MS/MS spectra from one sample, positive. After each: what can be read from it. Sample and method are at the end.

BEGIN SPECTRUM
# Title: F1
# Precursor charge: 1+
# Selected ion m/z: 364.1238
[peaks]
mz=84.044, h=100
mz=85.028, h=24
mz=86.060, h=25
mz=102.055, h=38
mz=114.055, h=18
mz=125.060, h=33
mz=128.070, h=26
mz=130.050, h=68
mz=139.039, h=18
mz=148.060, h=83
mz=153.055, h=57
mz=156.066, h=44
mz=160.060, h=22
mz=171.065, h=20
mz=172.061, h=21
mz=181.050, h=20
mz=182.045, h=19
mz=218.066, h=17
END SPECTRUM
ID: Ion formula C14H22NO10+; adduct and structure open. Likely class: Carboxylic acids and derivatives. Elutes at 0.9 min.
Fragment ions: 84.044 = C4H6NO+; 85.028 = C4H5O2+; 86.060 = C4H8NO+; 102.055 = C4H8NO2+; 114.055 = C5H8NO2+; 125.060 = C7H9O2+; 128.070 = C6H10NO2+; 130.050 = C5H8NO3+; 139.039 = C7H7O3+; 148.060 = C5H10NO4+; 153.055 = C8H9O3+; 156.066 = C7H10NO3+; 160.060 = C6H10NO4+; 171.065 = C8H11O4+; 172.061 = C7H10NO4+; 181.050 = C9H9O4+; 182.045 = C8H8NO4+; 218.066 = C8H12NO6+

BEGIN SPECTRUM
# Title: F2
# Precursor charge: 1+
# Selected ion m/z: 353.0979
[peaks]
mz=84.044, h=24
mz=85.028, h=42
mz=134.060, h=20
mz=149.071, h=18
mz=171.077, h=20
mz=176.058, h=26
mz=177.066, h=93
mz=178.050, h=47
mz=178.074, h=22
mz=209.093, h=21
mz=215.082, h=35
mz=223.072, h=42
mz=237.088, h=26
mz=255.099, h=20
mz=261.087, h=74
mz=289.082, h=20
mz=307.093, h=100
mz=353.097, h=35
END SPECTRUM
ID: Ion formula C15H17N2O8+; adduct and structure open. Elutes at 0.9 min.
Fragment ions: 84.044 = C4H6NO+; 85.028 = C4H5O2+; 134.060 = C8H8NO+; 149.071 = C8H9N2O+; 171.077 = C7H11N2O3+; 176.058 = C9H8N2O2+•; 177.066 = C9H9N2O2+; 178.050 = C9H8NO3+; 178.074 = C9H10N2O2+•; 223.072 = C10H11N2O4+; 261.087 = C13H13N2O4+; 289.082 = C14H13N2O5+; 307.093 = C14H15N2O6+; 353.097 = precursor

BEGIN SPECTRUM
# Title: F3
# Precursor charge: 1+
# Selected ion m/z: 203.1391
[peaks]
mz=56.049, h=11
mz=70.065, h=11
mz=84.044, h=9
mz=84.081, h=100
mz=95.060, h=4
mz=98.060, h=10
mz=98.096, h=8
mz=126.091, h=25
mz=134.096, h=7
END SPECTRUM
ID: Ion formula C9H19N2O3+; adduct and structure open. Elutes at 0.9 min.
Fragment ions: 56.049 = C3H6N+; 70.065 = C4H8N+; 84.044 = C4H6NO+; 84.081 = C5H10N+; 95.060 = C5H7N2+; 98.060 = C5H8NO+; 98.096 = C6H12N+; 126.091 = C7H12NO+

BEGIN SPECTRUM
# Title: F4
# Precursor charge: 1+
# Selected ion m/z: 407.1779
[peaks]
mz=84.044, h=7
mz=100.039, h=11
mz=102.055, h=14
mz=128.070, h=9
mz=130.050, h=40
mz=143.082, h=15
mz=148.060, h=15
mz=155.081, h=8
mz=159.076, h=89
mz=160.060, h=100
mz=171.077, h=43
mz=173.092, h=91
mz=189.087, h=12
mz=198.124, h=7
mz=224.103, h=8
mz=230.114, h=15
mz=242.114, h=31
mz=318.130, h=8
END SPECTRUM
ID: Likely formula C15H26N4O9 ([M+H]+, ion C15H27N4O9+). Elutes at 0.8 min.
Fragment ions: 84.044 = C4H6NO+; 100.039 = C4H6NO2+; 102.055 = C4H8NO2+; 128.070 = C6H10NO2+; 130.050 = C5H8NO3+; 143.082 = C6H11N2O2+; 148.060 = C5H10NO4+; 155.081 = C7H11N2O2+; 159.076 = C6H11N2O3+; 160.060 = C6H10NO4+; 171.077 = C7H11N2O3+; 173.092 = C7H13N2O3+; 189.087 = C7H13N2O4+; 198.124 = C9H16N3O2+; 224.103 = C10H14N3O3+; 230.114 = C9H16N3O4+; 242.114 = C10H16N3O4+; 318.130 = C12H20N3O7+
Ranked candidates for C15H26N4O9 [M+H]+: CNC(=O)CN(CCN(CCN(CC(=O)O)CC(=O)O)CC(=O)O)CC(=O)O, p=0.11; something else, p=0.89

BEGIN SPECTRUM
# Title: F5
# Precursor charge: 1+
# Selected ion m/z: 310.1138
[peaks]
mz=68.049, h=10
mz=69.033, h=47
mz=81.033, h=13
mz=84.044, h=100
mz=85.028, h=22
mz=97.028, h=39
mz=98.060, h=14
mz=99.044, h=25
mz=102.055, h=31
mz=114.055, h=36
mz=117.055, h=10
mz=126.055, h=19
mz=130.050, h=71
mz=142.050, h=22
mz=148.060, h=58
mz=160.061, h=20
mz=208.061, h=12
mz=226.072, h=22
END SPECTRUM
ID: Likely formula C11H19NO9 ([M+H]+, ion C11H20NO9+). Elutes at 0.8 min.
Fragment ions: 68.049 = C4H6N+; 69.033 = C4H5O+; 81.033 = C5H5O+; 84.044 = C4H6NO+; 85.028 = C4H5O2+; 97.028 = C5H5O2+; 98.060 = C5H8NO+; 99.044 = C5H7O2+; 102.055 = C4H8NO2+; 114.055 = C5H8NO2+; 117.055 = C5H9O3+; 126.055 = C6H8NO2+; 130.050 = C5H8NO3+; 142.050 = C6H8NO3+; 148.060 = C5H10NO4+; 160.061 = C6H10NO4+; 208.061 = C10H10NO4+; 226.072 = C10H12NO5+
Ranked candidates for C11H19NO9 [M+H]+: O=C(O)CCC(NCC(=O)C(O)C(O)C(O)CO)C(=O)O, p=0.35; something else, p=0.65

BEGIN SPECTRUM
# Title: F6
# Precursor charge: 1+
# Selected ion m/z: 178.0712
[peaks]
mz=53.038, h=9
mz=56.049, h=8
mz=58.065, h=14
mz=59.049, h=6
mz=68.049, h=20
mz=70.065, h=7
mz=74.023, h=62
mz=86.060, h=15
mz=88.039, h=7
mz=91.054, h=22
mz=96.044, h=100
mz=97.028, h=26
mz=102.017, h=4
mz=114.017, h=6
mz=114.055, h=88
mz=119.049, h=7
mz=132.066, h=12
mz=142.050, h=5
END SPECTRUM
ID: Ion formula C6H12NO5+; adduct and structure open. Likely class: Carboxylic acids and derivatives. Elutes at 0.9 min.
Fragment ions: 53.038 = C4H5+; 56.049 = C3H6N+; 58.065 = C3H8N+; 59.049 = C3H7O+; 68.049 = C4H6N+; 70.065 = C4H8N+; 74.023 = C2H4NO2+; 86.060 = C4H8NO+; 88.039 = C3H6NO2+; 96.044 = C5H6NO+; 97.028 = C5H5O2+; 114.055 = C5H8NO2+; 132.066 = C5H10NO3+; 142.050 = C6H8NO3+

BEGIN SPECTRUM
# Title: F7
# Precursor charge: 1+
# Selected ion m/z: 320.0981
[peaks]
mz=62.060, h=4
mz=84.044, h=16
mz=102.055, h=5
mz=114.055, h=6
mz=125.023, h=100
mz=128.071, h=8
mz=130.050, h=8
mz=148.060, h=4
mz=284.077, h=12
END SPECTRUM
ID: Ion formula C12H18NO9+; adduct and structure open. Elutes at 0.8 min.
Fragment ions: 62.060 = C2H8NO+; 84.044 = C4H6NO+; 102.055 = C4H8NO2+; 114.055 = C5H8NO2+; 125.023 = C6H5O3+; 128.071 = C6H10NO2+; 130.050 = C5H8NO3+; 148.060 = C5H10NO4+; 284.077 = C12H14NO7+

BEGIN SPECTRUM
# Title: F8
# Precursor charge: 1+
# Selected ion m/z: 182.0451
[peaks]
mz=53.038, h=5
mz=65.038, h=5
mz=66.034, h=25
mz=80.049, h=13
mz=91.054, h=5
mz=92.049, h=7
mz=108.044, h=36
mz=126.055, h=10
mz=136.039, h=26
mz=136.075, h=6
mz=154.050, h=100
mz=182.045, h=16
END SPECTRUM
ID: Ion formula C8H8NO4+; adduct and structure open. Likely class: Pyridines and derivatives. Elutes at 0.9 min.
Fragment ions: 53.038 = C4H5+; 65.038 = C5H5+; 66.034 = C4H4N+; 80.049 = C5H6N+; 91.054 = C7H7+; 92.049 = C6H6N+; 108.044 = C6H6NO+; 126.055 = C6H8NO2+; 136.039 = C7H6NO2+; 154.050 = C7H8NO3+; 182.045 = precursor

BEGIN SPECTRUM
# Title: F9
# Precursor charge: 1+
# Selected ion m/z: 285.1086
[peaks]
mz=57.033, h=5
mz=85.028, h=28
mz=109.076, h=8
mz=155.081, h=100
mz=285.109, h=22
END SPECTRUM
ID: Ion formula C12H17N2O6+; adduct and structure open. Elutes at 0.9 min.
Fragment ions: 57.033 = C3H5O+; 85.028 = C4H5O2+; 109.076 = C6H9N2+; 155.081 = C7H11N2O2+; 285.109 = precursor

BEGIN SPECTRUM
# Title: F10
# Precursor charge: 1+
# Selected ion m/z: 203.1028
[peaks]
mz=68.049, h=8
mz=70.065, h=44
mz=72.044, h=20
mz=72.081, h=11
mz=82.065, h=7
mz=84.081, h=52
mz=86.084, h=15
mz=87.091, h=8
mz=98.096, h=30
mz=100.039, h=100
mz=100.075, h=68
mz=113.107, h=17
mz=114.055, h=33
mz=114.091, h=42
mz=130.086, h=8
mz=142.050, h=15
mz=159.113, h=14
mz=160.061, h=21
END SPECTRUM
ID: Ion formula C8H15N2O4+; adduct and structure open. Elutes at 0.8 min.
Fragment ions: 68.049 = C4H6N+; 70.065 = C4H8N+; 72.044 = C3H6NO+; 72.081 = C4H10N+; 82.065 = C5H8N+; 84.081 = C5H10N+; 87.091 = C4H11N2+; 98.096 = C6H12N+; 100.039 = C4H6NO2+; 100.075 = C5H10NO+; 113.107 = C6H13N2+; 114.055 = C5H8NO2+; 114.091 = C6H12NO+; 130.086 = C6H12NO2+; 142.050 = C6H8NO3+; 159.113 = C7H15N2O2+; 160.061 = C6H10NO4+

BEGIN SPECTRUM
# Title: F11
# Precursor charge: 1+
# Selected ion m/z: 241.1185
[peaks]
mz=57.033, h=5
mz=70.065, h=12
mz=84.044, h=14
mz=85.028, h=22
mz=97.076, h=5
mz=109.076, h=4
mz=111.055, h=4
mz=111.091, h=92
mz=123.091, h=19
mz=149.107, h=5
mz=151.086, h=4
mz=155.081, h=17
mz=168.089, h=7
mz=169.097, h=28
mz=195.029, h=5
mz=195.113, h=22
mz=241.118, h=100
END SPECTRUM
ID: Ion formula C11H17N2O4+; adduct and structure open. Elutes at 0.9 min.
Fragment ions: 57.033 = C3H5O+; 70.065 = C4H8N+; 84.044 = C4H6NO+; 85.028 = C4H5O2+; 97.076 = C5H9N2+; 109.076 = C6H9N2+; 111.055 = C5H7N2O+; 111.091 = C6H11N2+; 123.091 = C7H11N2+; 149.107 = C9H13N2+; 151.086 = C8H11N2O+; 155.081 = C7H11N2O2+; 169.097 = C8H13N2O2+; 195.113 = C10H15N2O2+; 241.118 = precursor

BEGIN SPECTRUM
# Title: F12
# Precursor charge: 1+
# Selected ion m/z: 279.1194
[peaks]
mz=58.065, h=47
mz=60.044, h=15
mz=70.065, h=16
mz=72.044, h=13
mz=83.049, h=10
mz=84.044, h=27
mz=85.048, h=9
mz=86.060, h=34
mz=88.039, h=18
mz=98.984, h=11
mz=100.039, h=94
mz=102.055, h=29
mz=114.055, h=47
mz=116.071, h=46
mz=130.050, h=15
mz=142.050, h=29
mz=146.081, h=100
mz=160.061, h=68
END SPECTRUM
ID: Likely formula C10H18N2O7 ([M+H]+, ion C10H19N2O7+). Likely class: Carboxylic acids and derivatives. Elutes at 0.8 min.
Fragment ions: 58.065 = C3H8N+; 60.044 = C2H6NO+; 70.065 = C4H8N+; 72.044 = C3H6NO+; 83.049 = C5H7O+; 84.044 = C4H6NO+; 86.060 = C4H8NO+; 88.039 = C3H6NO2+; 100.039 = C4H6NO2+; 102.055 = C4H8NO2+; 114.055 = C5H8NO2+; 116.071 = C5H10NO2+; 130.050 = C5H8NO3+; 142.050 = C6H8NO3+; 146.081 = C6H12NO3+; 160.061 = C6H10NO4+
Ranked candidates for C10H18N2O7 [M+H]+: CC(O)C(NCCNC(CC(=O)O)C(=O)O)C(=O)O (in silico), p=0.12; Hydroxyethylethylenediaminetriacetic acid, O=C(O)CN(CCO)CCN(CC(=O)O)CC(=O)O, p=0.07; O=C(O)CC(NCCNC(CCO)C(=O)O)C(=O)O (in silico), p=0.06; O=C(O)CC(CO)NCCNC(CC(=O)O)C(=O)O, p=0.04; something else, p=0.71

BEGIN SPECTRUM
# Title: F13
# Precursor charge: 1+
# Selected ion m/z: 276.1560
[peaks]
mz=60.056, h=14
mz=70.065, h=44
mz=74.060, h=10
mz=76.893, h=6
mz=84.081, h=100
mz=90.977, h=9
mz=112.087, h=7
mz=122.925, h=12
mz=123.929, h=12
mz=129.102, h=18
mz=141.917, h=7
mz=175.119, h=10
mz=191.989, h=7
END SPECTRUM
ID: Likely formula C11H21N3O5 ([M+H]+, ion C11H22N3O5+). Elutes at 0.7 min.
Fragment ions: 70.065 = C4H8N+; 74.060 = C3H8NO+; 84.081 = C5H10N+; 112.087 = C5H10N3+; 129.102 = C6H13N2O+
Ranked candidates for C11H21N3O5 [M+H]+: lysylglutamic acid, NCCCCC(N)C(=O)NC(CCC(=O)O)C(=O)O, p=0.47; gamma-Glutamyllysine, NCCCCC(NC(=O)CCC(N)C(=O)O)C(=O)O, p=0.17; H-Glu-Lys-OH, NCCCCC(NC(=O)C(N)CCC(=O)O)C(=O)O, p=0.06; something else, p=0.30

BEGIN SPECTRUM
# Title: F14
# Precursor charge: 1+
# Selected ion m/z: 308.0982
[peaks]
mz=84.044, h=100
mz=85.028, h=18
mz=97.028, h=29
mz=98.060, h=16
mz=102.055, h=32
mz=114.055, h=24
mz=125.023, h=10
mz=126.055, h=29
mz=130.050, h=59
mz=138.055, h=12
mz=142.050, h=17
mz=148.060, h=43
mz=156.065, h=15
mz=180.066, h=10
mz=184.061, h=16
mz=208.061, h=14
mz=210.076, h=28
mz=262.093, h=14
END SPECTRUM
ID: Ion formula C11H18NO9+; adduct and structure open. Likely class: Carboxylic acids and derivatives. Elutes at 0.9 min.
Fragment ions: 84.044 = C4H6NO+; 85.028 = C4H5O2+; 97.028 = C5H5O2+; 98.060 = C5H8NO+; 102.055 = C4H8NO2+; 114.055 = C5H8NO2+; 125.023 = C6H5O3+; 126.055 = C6H8NO2+; 130.050 = C5H8NO3+; 138.055 = C7H8NO2+; 142.050 = C6H8NO3+; 148.060 = C5H10NO4+; 156.065 = C7H10NO3+; 180.066 = C9H10NO3+; 184.061 = C8H10NO4+; 208.061 = C10H10NO4+; 210.076 = C10H12NO4+; 262.093 = C10H16NO7+

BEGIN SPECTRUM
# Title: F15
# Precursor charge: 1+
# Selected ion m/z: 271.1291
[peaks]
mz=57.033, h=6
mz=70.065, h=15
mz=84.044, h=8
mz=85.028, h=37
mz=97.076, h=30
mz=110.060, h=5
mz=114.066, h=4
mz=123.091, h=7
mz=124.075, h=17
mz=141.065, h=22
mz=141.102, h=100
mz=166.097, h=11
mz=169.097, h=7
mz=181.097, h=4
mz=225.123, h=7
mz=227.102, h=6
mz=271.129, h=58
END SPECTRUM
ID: Ion formula C12H19N2O5+; adduct and structure open. Elutes at 0.9 min.
Fragment ions: 57.033 = C3H5O+; 70.065 = C4H8N+; 84.044 = C4H6NO+; 85.028 = C4H5O2+; 97.076 = C5H9N2+; 110.060 = C6H8NO+; 123.091 = C7H11N2+; 124.075 = C7H10NO+; 141.065 = C6H9N2O2+; 141.102 = C7H13N2O+; 169.097 = C8H13N2O2+; 181.097 = C9H13N2O2+; 225.123 = C11H17N2O3+; 227.102 = C10H15N2O4+; 271.129 = precursor

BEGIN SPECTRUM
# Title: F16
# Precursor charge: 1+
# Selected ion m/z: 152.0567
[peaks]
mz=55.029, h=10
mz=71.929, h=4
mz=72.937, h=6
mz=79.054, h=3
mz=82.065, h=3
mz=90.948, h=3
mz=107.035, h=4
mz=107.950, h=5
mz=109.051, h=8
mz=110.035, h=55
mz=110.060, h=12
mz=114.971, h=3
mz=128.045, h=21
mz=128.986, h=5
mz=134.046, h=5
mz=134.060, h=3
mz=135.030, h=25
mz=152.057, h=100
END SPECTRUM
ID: Ion formula C5H6N5O+; adduct and structure open. Elutes at 1.1 min.
Fragment ions: 55.029 = C2H3N2+; 107.035 = C4H3N4+; 109.051 = C4H5N4+; 110.035 = C4H4N3O+; 134.046 = C5H4N5+; 135.030 = C5H3N4O+; 152.057 = precursor

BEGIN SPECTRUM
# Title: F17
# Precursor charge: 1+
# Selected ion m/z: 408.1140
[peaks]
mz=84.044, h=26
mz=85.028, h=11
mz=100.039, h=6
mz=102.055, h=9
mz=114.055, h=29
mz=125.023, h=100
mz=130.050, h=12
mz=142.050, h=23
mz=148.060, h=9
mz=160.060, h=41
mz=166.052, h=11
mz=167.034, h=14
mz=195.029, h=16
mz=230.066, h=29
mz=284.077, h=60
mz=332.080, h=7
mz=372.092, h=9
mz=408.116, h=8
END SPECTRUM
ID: Tentative composition C15H22NO12+. Elutes at 0.9 min.
Fragment ions: 84.044 = C4H6NO+; 85.028 = C4H5O2+; 100.039 = C4H6NO2+; 102.055 = C4H8NO2+; 114.055 = C5H8NO2+; 125.023 = C6H5O3+; 130.050 = C5H8NO3+; 142.050 = C6H8NO3+; 148.060 = C5H10NO4+; 160.060 = C6H10NO4+; 167.034 = C8H7O4+; 195.029 = C9H7O5+; 230.066 = C9H12NO6+; 284.077 = C12H14NO7+; 372.092 = C15H18NO10+; 408.116 = precursor

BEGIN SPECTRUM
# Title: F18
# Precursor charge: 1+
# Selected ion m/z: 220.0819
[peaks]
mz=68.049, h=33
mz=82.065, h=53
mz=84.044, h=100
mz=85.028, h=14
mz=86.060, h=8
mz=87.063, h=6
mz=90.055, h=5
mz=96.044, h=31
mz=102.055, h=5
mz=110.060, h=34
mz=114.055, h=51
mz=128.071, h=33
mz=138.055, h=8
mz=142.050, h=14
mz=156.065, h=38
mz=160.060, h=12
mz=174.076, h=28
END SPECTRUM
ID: Likely formula C8H13NO6 ([M+H]+, ion C8H14NO6+). Elutes at 0.8 min.
Fragment ions: 68.049 = C4H6N+; 82.065 = C5H8N+; 84.044 = C4H6NO+; 85.028 = C4H5O2+; 86.060 = C4H8NO+; 90.055 = C3H8NO2+; 96.044 = C5H6NO+; 102.055 = C4H8NO2+; 110.060 = C6H8NO+; 114.055 = C5H8NO2+; 128.071 = C6H10NO2+; 138.055 = C7H8NO2+; 142.050 = C6H8NO3+; 156.065 = C7H10NO3+; 160.060 = C6H10NO4+; 174.076 = C7H12NO4+
Ranked candidates for C8H13NO6 [M+H]+: 2-[(2-methoxyacetyl)amino]pentanedioic acid, COCC(=O)NC(CCC(=O)O)C(=O)O, p=0.37; something else, p=0.63

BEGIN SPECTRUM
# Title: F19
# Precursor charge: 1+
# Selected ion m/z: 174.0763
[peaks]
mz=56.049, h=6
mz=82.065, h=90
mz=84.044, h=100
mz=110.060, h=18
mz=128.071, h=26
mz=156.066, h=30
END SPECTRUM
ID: Ion formula C7H12NO4+; adduct and structure open. Elutes at 0.9 min.
Fragment ions: 56.049 = C3H6N+; 82.065 = C5H8N+; 84.044 = C4H6NO+; 110.060 = C6H8NO+; 128.071 = C6H10NO2+; 156.066 = C7H10NO3+

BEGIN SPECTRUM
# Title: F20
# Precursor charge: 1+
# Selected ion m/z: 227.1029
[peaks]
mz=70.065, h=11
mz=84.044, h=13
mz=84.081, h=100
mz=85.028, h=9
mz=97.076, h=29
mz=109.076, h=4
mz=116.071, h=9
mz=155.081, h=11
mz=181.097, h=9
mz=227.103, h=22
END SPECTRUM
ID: Ion formula C10H15N2O4+; adduct and structure open. Elutes at 0.9 min.
Fragment ions: 70.065 = C4H8N+; 84.044 = C4H6NO+; 84.081 = C5H10N+; 85.028 = C4H5O2+; 97.076 = C5H9N2+; 109.076 = C6H9N2+; 116.071 = C5H10NO2+; 155.081 = C7H11N2O2+; 181.097 = C9H13N2O2+; 227.103 = precursor

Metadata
Source: Amycolatopsis japonicum
Mass spectrometer: Orbitrap ID-X
Preparation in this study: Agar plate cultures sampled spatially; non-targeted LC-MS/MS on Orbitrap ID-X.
Setting: agar plate
Project: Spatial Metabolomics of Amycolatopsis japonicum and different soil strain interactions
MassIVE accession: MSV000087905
